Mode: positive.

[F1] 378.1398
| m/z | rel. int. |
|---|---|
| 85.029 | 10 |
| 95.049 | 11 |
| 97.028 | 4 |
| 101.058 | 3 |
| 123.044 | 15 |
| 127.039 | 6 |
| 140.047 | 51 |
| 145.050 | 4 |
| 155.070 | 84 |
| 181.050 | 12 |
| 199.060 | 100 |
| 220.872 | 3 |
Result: Glucosyringic acid, COc1cc(C(=O)O)cc(OC)c1OC1OC(CO)C(O)C(O)C1O or a close isomer (C15H20O10, [M+NH4]+). Class: Tannins. Confidence 0.94. Eluted at 59 s.
Assigned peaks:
  199.060: C9H11O5+ (loss of C6H13NO5)
  181.050: C9H9O4+ (loss of C6H15NO6)
  155.070: C8H11O3+
  140.047: C7H8O3+•
  127.039: C6H7O3+
  123.044: C7H7O2+
  95.049: C6H7O+
  85.029: C4H5O2+
Chance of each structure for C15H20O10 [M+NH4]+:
  0.40 Glucosyringic acid, COc1cc(C(=O)O)cc(OC)c1OC1OC(CO)C(O)C(O)C1O
  0.12 Benzoic acid + 1O, 2MeO, O-Hex, COc1cc(C(=O)OC2OC(CO)C(O)C(O)C2O)cc(OC)c1O
  0.48 none of these

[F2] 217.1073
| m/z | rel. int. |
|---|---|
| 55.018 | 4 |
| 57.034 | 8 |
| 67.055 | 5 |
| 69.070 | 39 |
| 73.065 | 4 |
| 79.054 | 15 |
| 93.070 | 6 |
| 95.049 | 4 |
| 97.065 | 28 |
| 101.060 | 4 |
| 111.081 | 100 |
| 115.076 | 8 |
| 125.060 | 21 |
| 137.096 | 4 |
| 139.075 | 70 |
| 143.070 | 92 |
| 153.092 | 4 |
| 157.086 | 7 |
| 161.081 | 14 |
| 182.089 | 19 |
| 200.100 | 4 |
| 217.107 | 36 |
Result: Best ion formula, uncertain: C10H17O5+. Confidence 0.86. Eluted at 124 s.
Assigned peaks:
  217.107: precursor
  161.081: C7H13O4+ (loss of C3H4O)
  157.086: C8H13O3+ (loss of C2H4O2)
  153.092: C9H13O2+ (loss of CH2O2 + H2O)
  143.070: C7H11O3+ (loss of C3H6O2)
  139.075: C8H11O2+ (loss of C2H6O3)
  125.060: C7H9O2+ (loss of C3H8O3)
  115.076: C6H11O2+ (loss of C4H6O3)
  111.081: C7H11O+ (loss of C3H6O4)
  101.060: C5H9O2+ (loss of C5H8O3)
  97.065: C6H9O+ (loss of C4H8O4)
  93.070: C7H9+ (loss of C3H8O5)
  79.054: C6H7+ (loss of C4H10O5)
  69.070: C5H9+ (loss of C5H8O5)
  67.055: C5H7+ (loss of C5H10O5)
  57.034: C3H5O+ (loss of C7H12O4)

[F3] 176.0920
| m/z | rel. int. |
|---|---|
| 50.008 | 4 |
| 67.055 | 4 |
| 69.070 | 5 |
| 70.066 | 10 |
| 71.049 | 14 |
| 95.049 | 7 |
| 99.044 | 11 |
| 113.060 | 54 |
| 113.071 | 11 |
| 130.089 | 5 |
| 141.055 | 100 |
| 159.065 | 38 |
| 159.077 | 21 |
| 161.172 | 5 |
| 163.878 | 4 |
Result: Likely formula C7H10O4 ([M+NH4]+, ion C7H14NO4+). Confidence 0.92. Eluted at 42 s.
Assigned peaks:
  159.065: C7H11O4+ (loss of NH3)
  141.055: C7H9O3+ (loss of H2O + NH3)
  113.060: C6H9O2+ (loss of CH5NO2)
  99.044: C5H7O2+ (loss of C2H7NO2)
  95.049: C6H7O+ (loss of CH7NO3)
  71.049: C4H7O+ (loss of C3H7NO3)
  69.070: C5H9+ (loss of C2H5NO4)
  67.055: C5H7+ (loss of C2H7NO4)

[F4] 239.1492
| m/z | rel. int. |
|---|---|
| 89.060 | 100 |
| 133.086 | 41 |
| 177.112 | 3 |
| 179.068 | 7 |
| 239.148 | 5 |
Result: The ion is C10H23O6+. Class: Organooxygen compounds. Possibly formed in the source. Confidence 1.00. Eluted at 37 s.
Assigned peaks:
  239.148: precursor
  133.086: C6H13O3+ (loss of C4H10O3)
  89.060: C4H9O2+ (loss of C6H14O4)

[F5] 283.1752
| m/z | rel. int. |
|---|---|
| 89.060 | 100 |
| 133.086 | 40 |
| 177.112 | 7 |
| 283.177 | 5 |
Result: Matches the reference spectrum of Hexaethylene glycol. Formula C12H26O7, ion [M+H]+, structure OCCOCCOCCOCCOCCOCCO. Isomers are not excluded. (Organic oxygen compounds > Organooxygen compounds). Eluted at 94 s.
Assigned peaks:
  283.177: precursor
  177.112: C8H17O4+ (piece *CCOCCOCCOCCO)
  133.086: C6H13O3+ (piece *CCOCCOCCO)
  89.060: C4H9O2+ (piece *CCOCCO)

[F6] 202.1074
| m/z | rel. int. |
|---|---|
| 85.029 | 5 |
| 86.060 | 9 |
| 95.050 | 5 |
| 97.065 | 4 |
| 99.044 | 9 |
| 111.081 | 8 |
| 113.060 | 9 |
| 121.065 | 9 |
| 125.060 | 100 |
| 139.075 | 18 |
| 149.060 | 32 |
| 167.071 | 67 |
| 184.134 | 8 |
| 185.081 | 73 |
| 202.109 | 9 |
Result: The ion is C9H16NO4+. Confidence 1.00. Eluted at 49 s.
Assigned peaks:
  202.109: precursor
  185.081: C9H13O4+ (loss of NH3)
  167.071: C9H11O3+ (loss of H2O + NH3)
  149.060: C9H9O2+ (loss of 2 H2O + NH3)
  139.075: C8H11O2+ (loss of CH5NO2)
  125.060: C7H9O2+ (loss of C2H7NO2)
  121.065: C8H9O+ (loss of CH7NO3)
  113.060: C6H9O2+ (loss of C3H7NO2)
  111.081: C7H11O+ (loss of C2H5NO3)
  99.044: C5H7O2+ (loss of C4H9NO2)
  97.065: C6H9O+ (loss of C3H7NO3)
  95.050: C6H7O+ (loss of C3H9NO3)
  85.029: C4H5O2+ (loss of C5H11NO2)

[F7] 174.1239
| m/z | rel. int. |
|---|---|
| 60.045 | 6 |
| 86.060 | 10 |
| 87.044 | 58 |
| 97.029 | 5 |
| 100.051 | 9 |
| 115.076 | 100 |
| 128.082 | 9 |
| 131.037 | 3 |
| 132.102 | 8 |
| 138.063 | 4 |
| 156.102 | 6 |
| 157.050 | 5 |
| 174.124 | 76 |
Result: Likely formula C7H15N3O2 ([M+H]+, ion C7H16N3O2+). Class: Carboxylic acids and derivatives. Confidence 0.97. Eluted at 38 s.
Assigned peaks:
  174.124: precursor
  132.102: C6H14NO2+ (loss of CH2N2)
  128.082: C5H10N3O+ (loss of C2H6O)
  115.076: C6H11O2+ (loss of CH5N3)
  100.051: C3H6N3O+ (loss of C4H10O)
  87.044: C4H7O2+ (loss of C3H9N3)
  86.060: C4H8NO+ (loss of C3H8N2O)
  60.045: C2H6NO+ (loss of C5H10N2O)
Chance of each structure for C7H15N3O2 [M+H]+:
  0.17 ethyl 4-(diaminomethylideneamino)butanoate, CCOC(=O)CCCNC(=N)N (in silico)
  0.83 none of these

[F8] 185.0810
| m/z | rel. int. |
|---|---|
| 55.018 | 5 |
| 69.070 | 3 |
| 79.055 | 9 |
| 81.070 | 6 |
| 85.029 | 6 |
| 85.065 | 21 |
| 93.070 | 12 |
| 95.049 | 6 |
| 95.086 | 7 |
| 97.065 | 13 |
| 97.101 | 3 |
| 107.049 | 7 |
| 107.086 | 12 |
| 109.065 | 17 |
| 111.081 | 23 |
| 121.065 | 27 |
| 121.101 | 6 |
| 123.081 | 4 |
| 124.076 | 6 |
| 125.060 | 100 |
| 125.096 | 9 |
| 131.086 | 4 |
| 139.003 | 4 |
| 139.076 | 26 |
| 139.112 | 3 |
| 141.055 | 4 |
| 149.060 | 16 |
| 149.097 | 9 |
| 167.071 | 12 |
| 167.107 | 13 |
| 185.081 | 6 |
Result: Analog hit: Hydroxyphenyllactic acid | O=C(O)C(O)Cc1ccc(O)cc1 | [M+H]+ | delta +2.0157 | +H2. Likely C9H12O4, observed as [M+H]+. The scaffold is a hypothesis. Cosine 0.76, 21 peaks. Eluted at 57 s.
Assigned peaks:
  185.081: precursor
  167.071: C9H11O3+ (loss of H2O)
  149.060: C9H9O2+ (loss of 2 H2O)
  139.076: C8H11O2+ (loss of CH2O2)
  125.060: C7H9O2+ (loss of C2H4O2)
  121.065: C8H9O+ (loss of CH2O2 + H2O)
  111.081: C7H11O+ (loss of C2H2O3)
  109.065: C7H9O+ (loss of C2H4O3)
  107.049: C7H7O+ (loss of C2H6O3)
  97.101: C7H13+ (loss of C2O4)
  97.065: C6H9O+ (loss of C3H4O3)
  95.086: C7H11+ (loss of C2H2O4)
  95.049: C6H7O+ (loss of C3H6O3)
  93.070: C7H9+ (loss of C2H4O4)
  85.029: C4H5O2+ (loss of C5H8O2)
  81.070: C6H9+ (loss of C3H4O4)
  79.055: C6H7+ (loss of C3H6O4)
  69.070: C5H9+ (loss of C4H4O4)

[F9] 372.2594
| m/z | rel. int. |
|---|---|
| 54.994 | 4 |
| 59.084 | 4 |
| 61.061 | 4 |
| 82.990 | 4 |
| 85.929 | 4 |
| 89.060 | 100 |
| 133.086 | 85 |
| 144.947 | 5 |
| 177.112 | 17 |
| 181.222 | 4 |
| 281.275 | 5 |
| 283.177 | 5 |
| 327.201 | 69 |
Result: Likely formula C16H34O8 ([M+NH4]+, ion C16H38NO8+). Class: Organooxygen compounds. Confidence 0.93. Eluted at 127 s.
Assigned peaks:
  327.201: C14H31O8+ (loss of C2H7N)
  177.112: C8H17O4+ (loss of C8H21NO4)
  133.086: C6H13O3+
  89.060: C4H9O2+
Chance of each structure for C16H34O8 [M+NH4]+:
  0.20 CCOCCOCCOCCOCCOCCOCCOCCO
  0.80 none of these

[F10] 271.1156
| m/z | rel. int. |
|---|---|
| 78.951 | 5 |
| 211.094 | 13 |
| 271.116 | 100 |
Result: The ion is C11H20NaO6+. This ion alone may not settle the call. Confidence 0.94. Eluted at 51 s.
Assigned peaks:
  271.116: precursor
  211.094: C9H16NaO4+ (loss of C2H4O2)

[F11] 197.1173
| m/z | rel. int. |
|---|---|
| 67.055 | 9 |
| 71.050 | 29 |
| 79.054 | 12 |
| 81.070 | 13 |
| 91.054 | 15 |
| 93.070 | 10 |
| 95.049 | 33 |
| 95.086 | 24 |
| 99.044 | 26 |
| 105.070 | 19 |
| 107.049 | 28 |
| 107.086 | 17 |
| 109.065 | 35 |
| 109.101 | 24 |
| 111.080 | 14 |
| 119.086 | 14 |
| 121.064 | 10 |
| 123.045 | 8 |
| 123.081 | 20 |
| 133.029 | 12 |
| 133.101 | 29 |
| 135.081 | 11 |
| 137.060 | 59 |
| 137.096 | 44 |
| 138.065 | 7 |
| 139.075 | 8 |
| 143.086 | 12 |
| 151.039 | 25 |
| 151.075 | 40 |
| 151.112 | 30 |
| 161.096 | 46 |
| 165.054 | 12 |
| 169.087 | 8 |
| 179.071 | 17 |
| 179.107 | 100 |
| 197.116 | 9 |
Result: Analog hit: 5-(6-Methyl-6-hydroxyheptyl)furan-2(5H)-one | CC(C)(O)CCCCCC1C=CC(=O)O1 | [M+H-H2O]+ | delta +1.9793 | +O -CH2. That gives C11H17O3+. The scaffold is a hypothesis. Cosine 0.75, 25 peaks. Eluted at 96 s.
Assigned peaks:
  197.116: precursor
  179.107: C11H15O2+ (loss of H2O)
  161.096: C11H13O+ (loss of 2 H2O)
  151.112: C10H15O+ (loss of CH2O2)
  151.075: C9H11O2+ (loss of C2H6O)
  139.075: C8H11O2+ (loss of C3H6O)
  137.096: C9H13O+ (loss of C2H4O2)
  137.060: C8H9O2+ (loss of C3H8O)
  135.081: C9H11O+ (loss of C2H6O2)
  133.101: C10H13+ (loss of CH2O2 + H2O)
  123.045: C7H7O2+ (loss of C4H10O)
  121.064: C8H9O+ (loss of C3H8O2)
  119.086: C9H11+ (loss of C2H6O3)
  111.080: C7H11O+ (loss of C4H6O2)
  109.101: C8H13+ (loss of C3H4O3)
  109.065: C7H9O+ (loss of C4H8O2)
  107.086: C8H11+ (loss of C3H6O3)
  107.049: C7H7O+ (loss of C4H10O2)
  105.070: C8H9+ (loss of C3H8O3)
  99.044: C5H7O2+ (loss of C6H10O)
  95.086: C7H11+ (loss of C4H6O3)
  95.049: C6H7O+ (loss of C5H10O2)
  93.070: C7H9+ (loss of C4H8O3)
  81.070: C6H9+ (loss of C5H8O3)
  79.054: C6H7+ (loss of C5H10O3)
  71.050: C4H7O+ (loss of C7H10O2)
  67.055: C5H7+ (loss of C6H10O3)

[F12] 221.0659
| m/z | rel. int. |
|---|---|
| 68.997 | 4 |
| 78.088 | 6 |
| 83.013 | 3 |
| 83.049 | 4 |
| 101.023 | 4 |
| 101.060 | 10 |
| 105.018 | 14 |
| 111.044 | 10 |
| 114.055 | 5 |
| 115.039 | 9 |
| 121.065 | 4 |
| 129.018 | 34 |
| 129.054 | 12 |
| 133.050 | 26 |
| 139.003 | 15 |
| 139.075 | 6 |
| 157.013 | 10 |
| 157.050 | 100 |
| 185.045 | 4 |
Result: Likely formula C8H12O7 ([M+H]+, ion C8H13O7+). Class: Carboxylic acids and derivatives. Confidence 0.99. Eluted at 45 s.
Assigned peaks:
  185.045: C8H9O5+ (loss of 2 H2O)
  157.050: C7H9O4+ (loss of CH2O2 + H2O)
  157.013: C6H5O5+ (loss of C2H8O2)
  133.050: C5H9O4+ (loss of C3H4O3)
  129.054: C6H9O3+ (loss of C2H4O4)
  129.018: C5H5O4+ (loss of C3H8O3)
  115.039: C5H7O3+ (loss of C3H6O4)
  111.044: C6H7O2+ (loss of C2H6O5)
  105.018: C3H5O4+ (loss of C5H8O3)
  101.060: C5H9O2+ (loss of C3H4O5)
  83.049: C5H7O+ (loss of C3H6O6)
  68.997: C3HO2+ (loss of C5H12O5)
Chance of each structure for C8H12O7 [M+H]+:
  0.07 2-(2-ethoxy-2-oxoethyl)-2-hydroxybutanedioic acid, CCOC(=O)CC(O)(CC(=O)O)C(=O)O
  0.03 2-ethoxypropane-1,2,3-tricarboxylic acid, CCOC(CC(=O)O)(CC(=O)O)C(=O)O
  0.03 3-ethoxycarbonyl-3-hydroxypentanedioic acid, CCOC(=O)C(O)(CC(=O)O)CC(=O)O
  0.87 none of these

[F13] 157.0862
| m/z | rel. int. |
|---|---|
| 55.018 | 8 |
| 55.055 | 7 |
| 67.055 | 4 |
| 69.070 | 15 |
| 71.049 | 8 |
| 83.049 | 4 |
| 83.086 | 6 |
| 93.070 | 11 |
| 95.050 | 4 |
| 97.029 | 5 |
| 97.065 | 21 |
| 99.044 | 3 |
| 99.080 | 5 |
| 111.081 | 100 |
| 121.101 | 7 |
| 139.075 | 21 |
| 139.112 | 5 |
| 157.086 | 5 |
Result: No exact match. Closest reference: FA 9:2 ([M+H]+ 155.1067), shifted by +1.9793 (+O -CH2). Ion C8H13O3+, neutral C8H12O3. The scaffold is a hypothesis. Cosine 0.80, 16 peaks. Eluted at 124 s.
Assigned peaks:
  157.086: precursor
  139.075: C8H11O2+ (loss of H2O)
  111.081: C7H11O+ (loss of CH2O2)
  99.080: C6H11O+ (loss of C2H2O2)
  99.044: C5H7O2+ (loss of C3H6O)
  97.065: C6H9O+ (loss of C2H4O2)
  97.029: C5H5O2+ (loss of C3H8O)
  95.050: C6H7O+ (loss of C2H6O2)
  93.070: C7H9+ (loss of CH2O2 + H2O)
  83.086: C6H11+ (loss of C2H2O3)
  83.049: C5H7O+ (loss of C3H6O2)
  71.049: C4H7O+ (loss of C4H6O2)
  69.070: C5H9+ (loss of C3H4O3)
  67.055: C5H7+ (loss of C3H6O3)
  55.055: C4H7+ (loss of C4H6O3)

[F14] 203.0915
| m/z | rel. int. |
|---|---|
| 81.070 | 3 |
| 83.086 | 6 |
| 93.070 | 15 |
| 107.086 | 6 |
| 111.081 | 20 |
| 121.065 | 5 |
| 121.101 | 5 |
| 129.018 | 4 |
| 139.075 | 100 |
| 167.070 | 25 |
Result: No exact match. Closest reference: Azelaic acid, O=C(O)CCCCCCCC(=O)O ([M+H]+ 189.1121), shifted by +13.9793 (+O -H2). Likely C9H14O5, observed as [M+H]+. Treat the relationship as a lead only. Eluted at 111 s.
Assigned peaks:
  167.070: C9H11O3+ (loss of 2 H2O)
  139.075: C8H11O2+ (loss of CH2O2 + H2O)
  121.065: C8H9O+ (loss of CH6O4)
  111.081: C7H11O+ (loss of C2H4O4)
  107.086: C8H11+ (loss of CH4O5)
  93.070: C7H9+ (loss of C2H6O5)
  83.086: C6H11+ (loss of C3H4O5)
  81.070: C6H9+ (loss of C3H6O5)

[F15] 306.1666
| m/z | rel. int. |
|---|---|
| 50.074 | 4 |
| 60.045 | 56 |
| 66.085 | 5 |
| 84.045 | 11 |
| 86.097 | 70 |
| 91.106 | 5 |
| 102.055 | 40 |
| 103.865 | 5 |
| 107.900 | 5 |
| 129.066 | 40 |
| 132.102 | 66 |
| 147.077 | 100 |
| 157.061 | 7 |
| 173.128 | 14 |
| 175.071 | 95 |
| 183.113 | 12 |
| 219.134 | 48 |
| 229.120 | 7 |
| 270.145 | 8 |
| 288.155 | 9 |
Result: Likely formula C12H23N3O6 ([M+H]+, ion C12H24N3O6+). Class: Polypeptides. Confidence 1.00. Eluted at 33 s.
Assigned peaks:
  270.145: C12H20N3O4+ (loss of 2 H2O)
  219.134: C9H19N2O4+ (loss of C3H5NO2)
  183.113: C9H15N2O2+ (loss of C3H9NO4)
  175.071: C6H11N2O4+ (loss of C6H13NO2)
  173.128: C8H17N2O2+ (loss of C4H7NO4)
  157.061: C6H9N2O3+ (loss of C6H15NO3)
  147.077: C5H11N2O3+ (loss of C7H13NO3)
  132.102: C6H14NO2+ (loss of C6H10N2O4)
  129.066: C5H9N2O2+ (loss of C7H15NO4)
  102.055: C4H8NO2+
  86.097: C5H12N+
  84.045: C4H6NO+
  60.045: C2H6NO+
Chance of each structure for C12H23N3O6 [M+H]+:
  0.49 Ser-Ser-Leu, CC(C)CC(NC(=O)C(CO)NC(=O)C(N)CO)C(=O)O
  0.10 Ser-Ser-Ile, CCC(C)C(NC(=O)C(CO)NC(=O)C(N)CO)C(=O)O
  0.41 none of these

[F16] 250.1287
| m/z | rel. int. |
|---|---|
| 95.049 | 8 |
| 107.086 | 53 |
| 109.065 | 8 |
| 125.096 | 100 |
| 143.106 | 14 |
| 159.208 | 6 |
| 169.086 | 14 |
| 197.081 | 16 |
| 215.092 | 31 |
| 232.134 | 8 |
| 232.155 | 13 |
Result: Likely formula C10H16O6 ([M+NH4]+, ion C10H20NO6+). Confidence 0.98. Eluted at 32 s.
Assigned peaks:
  215.092: C10H15O5+ (loss of H2O + NH3)
  197.081: C10H13O4+ (loss of 2 H2O + NH3)
  169.086: C9H13O3+ (loss of CH7NO3)
  143.106: C8H15O2+ (loss of C2H5NO4)
  125.096: C8H13O+ (loss of C2H7NO5)
  109.065: C7H9O+ (loss of C3H11NO5)
  107.086: C8H11+ (loss of C2H9NO6)
  95.049: C6H7O+ (loss of C4H13NO5)

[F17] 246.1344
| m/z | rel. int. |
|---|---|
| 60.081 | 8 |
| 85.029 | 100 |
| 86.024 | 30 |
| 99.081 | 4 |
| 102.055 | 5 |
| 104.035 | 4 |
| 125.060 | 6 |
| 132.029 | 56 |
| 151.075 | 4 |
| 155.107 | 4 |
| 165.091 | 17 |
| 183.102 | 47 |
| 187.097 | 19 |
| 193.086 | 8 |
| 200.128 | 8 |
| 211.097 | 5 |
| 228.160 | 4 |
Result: acylcarnitine; CAR 4:1;O; C11H19NO5; [M+H]+. The places of the oxygens and of any double bond are not determined. Eluted at 92 s.
Assigned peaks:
  211.097: C11H15O4+ (loss of H2O + NH3)
  200.128: C10H18NO3+ (loss of CH2O2)
  193.086: C11H13O3+ (loss of 2 H2O + NH3)
  187.097: C9H15O4+ (loss of C2H5NO)
  183.102: C10H15O3+ (loss of CH5NO2)
  165.091: C10H13O2+ (loss of CH7NO3)
  155.107: C9H15O2+ (loss of C2H5NO3)
  151.075: C9H11O2+ (loss of C2H9NO3)
  132.029: C4H6NO4+ (loss of C7H14O)
  125.060: C7H9O2+ (loss of C4H11NO3)
  104.035: C3H6NO3+ (loss of C8H14O2)
  102.055: C4H8NO2+ (loss of C7H12O3)
  86.024: C3H4NO2+ (loss of C8H16O3)
  85.029: C4H5O2+ (loss of C7H15NO3)
  60.081: C3H10N+ (loss of C8H10O5)

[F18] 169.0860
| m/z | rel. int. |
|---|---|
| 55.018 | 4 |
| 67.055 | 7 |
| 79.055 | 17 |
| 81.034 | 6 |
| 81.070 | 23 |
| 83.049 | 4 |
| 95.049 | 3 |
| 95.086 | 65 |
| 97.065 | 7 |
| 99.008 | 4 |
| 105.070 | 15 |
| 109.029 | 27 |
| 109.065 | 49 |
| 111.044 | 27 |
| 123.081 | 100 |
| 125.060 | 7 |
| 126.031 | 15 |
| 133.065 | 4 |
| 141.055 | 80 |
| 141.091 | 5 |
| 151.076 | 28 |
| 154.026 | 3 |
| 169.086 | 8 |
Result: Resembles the [M+H]+ spectrum of Terrein (CCCC1CC(=O)C(=O)C1=O, m/z 155.0703); the precursor differs by +CH2. That gives C9H12O3 ([M+H]+). The formula is firmer than the structure. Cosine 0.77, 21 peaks. Eluted at 86 s.
Assigned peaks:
  169.086: precursor
  151.076: C9H11O2+ (loss of H2O)
  141.091: C8H13O2+ (loss of CO)
  133.065: C9H9O+ (loss of 2 H2O)
  125.060: C7H9O2+ (loss of C2H4O)
  111.044: C6H7O2+ (loss of C3H6O)
  109.065: C7H9O+ (loss of C2H4O2)
  109.029: C6H5O2+ (loss of C3H8O)
  105.070: C8H9+ (loss of CH2O2 + H2O)
  99.008: C4H3O3+ (loss of C5H10)
  97.065: C6H9O+ (loss of C3H4O2)
  95.086: C7H11+ (loss of C2H2O3)
  95.049: C6H7O+ (loss of C3H6O2)
  83.049: C5H7O+ (loss of C4H6O2)
  81.070: C6H9+ (loss of C3H4O3)
  81.034: C5H5O+ (loss of C4H8O2)
  79.055: C6H7+ (loss of C3H6O3)
  67.055: C5H7+ (loss of C4H6O3)
  55.018: C3H3O+ (loss of C6H10O2)

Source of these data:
Source: Homo sapiens
MS platform: Q Exactive
Material: skin swab
Project: Pharm vs Control Skin study
